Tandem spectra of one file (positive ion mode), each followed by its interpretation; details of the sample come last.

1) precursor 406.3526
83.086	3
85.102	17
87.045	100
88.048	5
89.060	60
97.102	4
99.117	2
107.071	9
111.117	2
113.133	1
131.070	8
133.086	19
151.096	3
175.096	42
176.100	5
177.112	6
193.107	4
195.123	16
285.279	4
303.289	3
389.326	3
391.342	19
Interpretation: Level 4: C22H44O5 | [M+NH4]+. Elutes at 366 s.
Assigned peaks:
  m/z 85.102 C6H13+
  m/z 87.045 C4H7O2+
  m/z 107.071 C4H11O3+
  m/z 131.070 C6H11O3+
  m/z 175.096 C8H15O4+
  m/z 195.123 C8H19O5+

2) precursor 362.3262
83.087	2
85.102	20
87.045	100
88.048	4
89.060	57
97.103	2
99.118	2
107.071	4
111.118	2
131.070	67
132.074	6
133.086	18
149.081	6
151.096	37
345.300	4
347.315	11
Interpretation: Likely formula C20H40O4 ([M+NH4]+, ion C20H44NO4+). Elutes at 370 s.
Chance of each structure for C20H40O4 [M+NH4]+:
  CCCCCCCCCCCCCCOCCOCCOC(C)=O (in silico) (0.12)
  other (0.88)
Assigned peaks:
  m/z 85.102 C6H13+
  m/z 87.045 C4H7O2+
  m/z 131.070 C6H11O3+
  m/z 149.081 C6H13O4+
  m/z 151.096 C6H15O4+

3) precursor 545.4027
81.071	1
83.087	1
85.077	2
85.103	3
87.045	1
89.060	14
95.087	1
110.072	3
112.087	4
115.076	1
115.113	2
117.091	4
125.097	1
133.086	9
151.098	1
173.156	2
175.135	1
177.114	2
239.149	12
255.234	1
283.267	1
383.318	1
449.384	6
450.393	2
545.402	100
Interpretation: Likely formula C28H58O8 ([M+Na]+, ion C28H58NaO8+). Likely class: Organooxygen compounds. Another ion of the same compound would help confirm this. Elutes at 372 s.
Assigned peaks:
  m/z 81.071 C6H9+
  m/z 115.076 C6H11O2+
  m/z 117.091 C6H13O2+
  m/z 239.149 C10H23O6+
  m/z 255.234 C16H31O2+
  m/z 449.384 C25H53O6+
  m/z 545.402 C28H58NaO8+ (precursor)

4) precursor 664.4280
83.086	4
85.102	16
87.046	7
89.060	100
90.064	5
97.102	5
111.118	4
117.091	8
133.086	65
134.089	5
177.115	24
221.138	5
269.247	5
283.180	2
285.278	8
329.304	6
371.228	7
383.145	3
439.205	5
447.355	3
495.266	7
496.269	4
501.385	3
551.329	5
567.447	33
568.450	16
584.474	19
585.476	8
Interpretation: Ion formula C30H66NO12S+; adduct and structure open. Likely class: Organic sulfuric acids and derivatives. Elutes at 374 s.
Assigned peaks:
  m/z 83.086 C6H11+
  m/z 85.102 C6H13+
  m/z 89.060 C4H9O2+
  m/z 97.102 C7H13+
  m/z 117.091 C6H13O2+
  m/z 133.086 C6H13O3+
  m/z 177.115 C11H15NO+•
  m/z 221.138 C10H21O5+
  m/z 269.247 C17H33O2+
  m/z 285.278 C18H37O2+
  m/z 329.304 C20H41O3+
  m/z 371.228 C16H35O9+
  m/z 551.329 C27H51O9S+
  m/z 567.447 C30H63O9+

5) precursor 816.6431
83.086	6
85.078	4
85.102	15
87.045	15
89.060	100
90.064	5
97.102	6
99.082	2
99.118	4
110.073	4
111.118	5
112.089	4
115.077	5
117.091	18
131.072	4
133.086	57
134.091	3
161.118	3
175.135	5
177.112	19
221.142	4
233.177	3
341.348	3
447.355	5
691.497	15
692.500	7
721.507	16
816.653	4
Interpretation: Likely formula C42H86O13 ([M+NH4]+, ion C42H90NO13+). Likely class: Organooxygen compounds. Elutes at 378 s.
Chance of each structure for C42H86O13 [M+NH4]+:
  CCCCCCCCCCCCCCCCCCOCCOCCOCCOCCOCCOCCOCCOCCOCCOCCOCCOCCO (0.30)
  other (0.70)
Assigned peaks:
  m/z 83.086 C6H11+
  m/z 85.102 C6H13+
  m/z 87.045 C4H7O2+
  m/z 89.060 C4H9O2+
  m/z 97.102 C7H13+
  m/z 117.091 C6H13O2+
  m/z 133.086 C6H13O3+
  m/z 177.112 C8H17O4+

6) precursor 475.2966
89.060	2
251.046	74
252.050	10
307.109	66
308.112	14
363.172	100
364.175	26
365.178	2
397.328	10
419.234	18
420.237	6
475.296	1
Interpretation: Likely formula C28H43O4P ([M+H]+, ion C28H44O4P+). Likely class: Organic phosphoric acids and derivatives. Elutes at 385 s.
Chance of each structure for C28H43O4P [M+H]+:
  bis(2,4-ditert-butylphenyl) hydrogen phosphate, CC(C)(C)c1ccc(OP(=O)(O)Oc2ccc(C(C)(C)C)cc2C(C)(C)C)c(C(C)(C)C)c1 (0.30)
  bis(2,6-ditert-butylphenyl) hydrogen phosphate, CC(C)(C)c1cccc(C(C)(C)C)c1OP(=O)(O)Oc1c(C(C)(C)C)cccc1C(C)(C)C (0.07)
  CC(C)(C)CC(C)(C)c1ccc(OP(=O)(O)Oc2ccc(C(C)(C)CC(C)(C)C)cc2)cc1 (0.04)
  bis(3,5-ditert-butylphenyl) hydrogen phosphate, CC(C)(C)c1cc(OP(=O)(O)Oc2cc(C(C)(C)C)cc(C(C)(C)C)c2)cc(C(C)(C)C)c1 (0.03)
  other (0.56)
Assigned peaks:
  m/z 251.046 C12H12O4P+
  m/z 307.109 C16H20O4P+
  m/z 363.172 C20H28O4P+
  m/z 419.234 C24H36O4P+
  m/z 475.296 C28H44O4P+ (precursor)

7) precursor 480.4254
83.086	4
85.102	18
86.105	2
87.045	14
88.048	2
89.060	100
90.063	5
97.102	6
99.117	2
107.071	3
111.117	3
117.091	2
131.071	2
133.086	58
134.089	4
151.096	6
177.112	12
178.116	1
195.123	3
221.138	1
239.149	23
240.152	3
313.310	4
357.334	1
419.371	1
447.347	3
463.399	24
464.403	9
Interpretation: Likely formula C26H54O6 ([M+NH4]+, ion C26H58NO6+). Likely class: Organooxygen compounds. Elutes at 393 s.
Chance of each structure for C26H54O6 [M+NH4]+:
  2-[2-[2-[2-(2-hexadecoxyethoxy)ethoxy]ethoxy]ethoxy]ethanol, CCCCCCCCCCCCCCCCOCCOCCOCCOCCOCCO (0.48)
  other (0.52)
Assigned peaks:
  m/z 83.086 C6H11+
  m/z 85.102 C6H13+
  m/z 87.045 C4H7O2+
  m/z 97.102 C7H13+
  m/z 151.096 C6H15O4+
  m/z 239.149 C10H23O6+
  m/z 463.399 C26H55O6+

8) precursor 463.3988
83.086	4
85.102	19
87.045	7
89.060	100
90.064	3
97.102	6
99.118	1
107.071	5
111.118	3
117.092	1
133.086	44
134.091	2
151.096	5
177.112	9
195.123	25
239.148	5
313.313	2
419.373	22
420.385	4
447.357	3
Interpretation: Likely formula C26H54O6 ([M+H]+, ion C26H55O6+). Likely class: Organooxygen compounds. Elutes at 393 s.
Chance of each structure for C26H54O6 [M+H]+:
  2-[2-[2-[2-(2-hexadecoxyethoxy)ethoxy]ethoxy]ethoxy]ethanol, CCCCCCCCCCCCCCCCOCCOCCOCCOCCOCCO (0.49)
  other (0.51)
Assigned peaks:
  m/z 83.086 C6H11+
  m/z 85.102 C6H13+
  m/z 87.045 C4H7O2+
  m/z 97.102 C7H13+
  m/z 107.071 C4H11O3+
  m/z 151.096 C6H15O4+
  m/z 195.123 C8H19O5+
  m/z 239.148 C10H23O6+
  m/z 419.373 C24H51O5+

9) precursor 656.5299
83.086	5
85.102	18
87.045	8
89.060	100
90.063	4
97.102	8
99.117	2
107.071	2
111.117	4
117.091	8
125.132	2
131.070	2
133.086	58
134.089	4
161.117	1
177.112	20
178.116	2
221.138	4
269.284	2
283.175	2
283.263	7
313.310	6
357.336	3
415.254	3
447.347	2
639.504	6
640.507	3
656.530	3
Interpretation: Ion formula C34H74NO10+; adduct and structure open. Likely class: Organooxygen compounds. Elutes at 394 s.
Assigned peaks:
  m/z 83.086 C6H11+
  m/z 85.102 C6H13+
  m/z 87.045 C4H7O2+
  m/z 97.102 C7H13+
  m/z 117.091 C6H13O2+
  m/z 283.263 C18H35O2+
  m/z 313.310 C20H41O2+
  m/z 639.504 C34H71O10+
  m/z 656.530 C34H74NO10+ (precursor)

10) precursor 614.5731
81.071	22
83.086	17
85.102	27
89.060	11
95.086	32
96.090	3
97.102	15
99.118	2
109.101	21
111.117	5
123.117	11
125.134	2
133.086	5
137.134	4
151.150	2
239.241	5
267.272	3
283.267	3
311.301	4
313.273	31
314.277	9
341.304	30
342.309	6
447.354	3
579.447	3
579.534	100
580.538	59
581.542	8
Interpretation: Head-group and chain ions give diacylglycerol: DG 16:0_18:0, C37H72O5, [M+NH4]+. Elutes at 411 s.
Assigned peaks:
  m/z 83.086 C6H11+
  m/z 85.102 C6H13+
  m/z 95.086 C7H11+
  m/z 97.102 C7H13+
  m/z 109.101 C8H13+
  m/z 111.117 C8H15+
  m/z 123.117 C9H15+
  m/z 313.273 C19H37O3+
  m/z 341.304 C21H41O3+
  m/z 579.534 C37H71O4+

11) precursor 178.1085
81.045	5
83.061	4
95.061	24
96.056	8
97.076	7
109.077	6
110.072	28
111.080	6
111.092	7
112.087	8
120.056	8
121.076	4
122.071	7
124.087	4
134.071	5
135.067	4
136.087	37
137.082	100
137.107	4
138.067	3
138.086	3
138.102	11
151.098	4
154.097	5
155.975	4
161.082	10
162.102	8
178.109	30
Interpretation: Ion formula C8H12N5+; adduct and structure open. Elutes at 452 s.
Assigned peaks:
  m/z 81.045 C4H5N2+
  m/z 95.061 C5H7N2+
  m/z 96.056 C4H6N3+
  m/z 97.076 C5H9N2+
  m/z 109.077 C6H9N2+
  m/z 110.072 C5H8N3+
  m/z 111.092 C6H11N2+
  m/z 112.087 C5H10N3+
  m/z 120.056 C6H6N3+
  m/z 121.076 C7H9N2+
  m/z 122.071 C6H8N3+
  m/z 134.071 C7H8N3+
  m/z 136.087 C7H10N3+
  m/z 137.082 C6H9N4+
  m/z 138.102 C7H12N3+
  m/z 161.082 C8H9N4+
  m/z 178.109 C8H12N5+ (precursor)

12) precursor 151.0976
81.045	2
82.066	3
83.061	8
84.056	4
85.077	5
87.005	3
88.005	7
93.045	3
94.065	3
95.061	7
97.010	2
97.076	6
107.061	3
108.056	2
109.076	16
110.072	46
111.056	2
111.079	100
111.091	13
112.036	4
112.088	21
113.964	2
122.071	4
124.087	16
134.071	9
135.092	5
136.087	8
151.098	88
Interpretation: Ion formula C7H11N4+; adduct and structure open. Elutes at 458 s.
Assigned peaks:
  m/z 83.061 C4H7N2+
  m/z 84.056 C3H6N3+
  m/z 85.077 C4H9N2+
  m/z 95.061 C5H7N2+
  m/z 97.076 C5H9N2+
  m/z 109.076 C6H9N2+
  m/z 110.072 C5H8N3+
  m/z 111.091 C6H11N2+
  m/z 112.088 C5H10N3+
  m/z 122.071 C6H8N3+
  m/z 124.087 C6H10N3+
  m/z 134.071 C7H8N3+
  m/z 151.098 C7H11N4+ (precursor)

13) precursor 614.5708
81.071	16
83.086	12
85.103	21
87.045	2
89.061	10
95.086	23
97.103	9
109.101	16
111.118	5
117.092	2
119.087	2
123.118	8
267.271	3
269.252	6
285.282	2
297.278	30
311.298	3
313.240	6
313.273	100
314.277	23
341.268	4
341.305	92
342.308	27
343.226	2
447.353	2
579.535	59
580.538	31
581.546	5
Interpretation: diacylglycerol; DG 16:0_18:0; C37H72O5; [M+NH4]+. Elutes at 461 s.
Assigned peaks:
  m/z 81.071 C6H9+
  m/z 83.086 C6H11+
  m/z 95.086 C7H11+
  m/z 109.101 C8H13+
  m/z 111.118 C8H15+
  m/z 297.278 C19H37O2+
  m/z 313.273 C19H37O3+
  m/z 341.305 C21H41O3+
  m/z 579.535 C37H71O4+

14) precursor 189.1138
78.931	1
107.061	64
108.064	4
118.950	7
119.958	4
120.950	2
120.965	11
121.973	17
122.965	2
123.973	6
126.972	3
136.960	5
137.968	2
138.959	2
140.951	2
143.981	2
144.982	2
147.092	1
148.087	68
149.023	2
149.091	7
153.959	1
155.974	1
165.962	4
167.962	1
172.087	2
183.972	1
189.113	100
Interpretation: Ion formula C10H13N4+; adduct and structure open. Elutes at 468 s.
Assigned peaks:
  m/z 107.061 C6H7N2+
  m/z 148.087 C8H10N3+
  m/z 189.113 C10H13N4+ (precursor)

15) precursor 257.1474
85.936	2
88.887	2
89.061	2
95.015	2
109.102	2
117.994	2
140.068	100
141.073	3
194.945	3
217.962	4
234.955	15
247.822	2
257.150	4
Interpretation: Ion formula C10H22N2NaO4+; adduct and structure open. Likely class: Carboxylic acids and derivatives. Elutes at 530 s.
Assigned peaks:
  m/z 140.068 C5H11NNaO2+
  m/z 257.150 C10H22N2NaO4+ (precursor)

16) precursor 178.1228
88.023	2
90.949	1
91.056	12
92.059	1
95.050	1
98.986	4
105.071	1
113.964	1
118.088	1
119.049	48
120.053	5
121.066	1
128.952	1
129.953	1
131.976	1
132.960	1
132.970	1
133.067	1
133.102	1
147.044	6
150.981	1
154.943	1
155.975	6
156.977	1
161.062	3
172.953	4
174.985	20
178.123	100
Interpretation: Ion formula C11H16NO+; adduct and structure open. Elutes at 538 s.
Assigned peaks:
  m/z 119.049 C8H7O+
  m/z 178.123 C11H16NO+ (precursor)

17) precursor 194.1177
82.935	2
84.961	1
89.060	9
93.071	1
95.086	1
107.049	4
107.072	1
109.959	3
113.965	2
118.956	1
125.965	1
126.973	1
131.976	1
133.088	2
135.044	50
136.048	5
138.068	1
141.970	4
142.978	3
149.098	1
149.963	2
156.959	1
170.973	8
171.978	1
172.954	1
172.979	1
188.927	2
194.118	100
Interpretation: Ion formula C11H16NO2+; adduct and structure open. Elutes at 539 s.
Assigned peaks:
  m/z 107.049 C7H7O+
  m/z 135.044 C8H7O2+
  m/z 194.118 C11H16NO2+ (precursor)

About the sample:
Species named by the depositors: Homo sapiens
MS platform: Q Exactive
Preparation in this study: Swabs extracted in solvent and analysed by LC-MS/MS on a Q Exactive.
Run details: material: car surface swab; area: passenger
Project: MS Group 3 through 3
Tags: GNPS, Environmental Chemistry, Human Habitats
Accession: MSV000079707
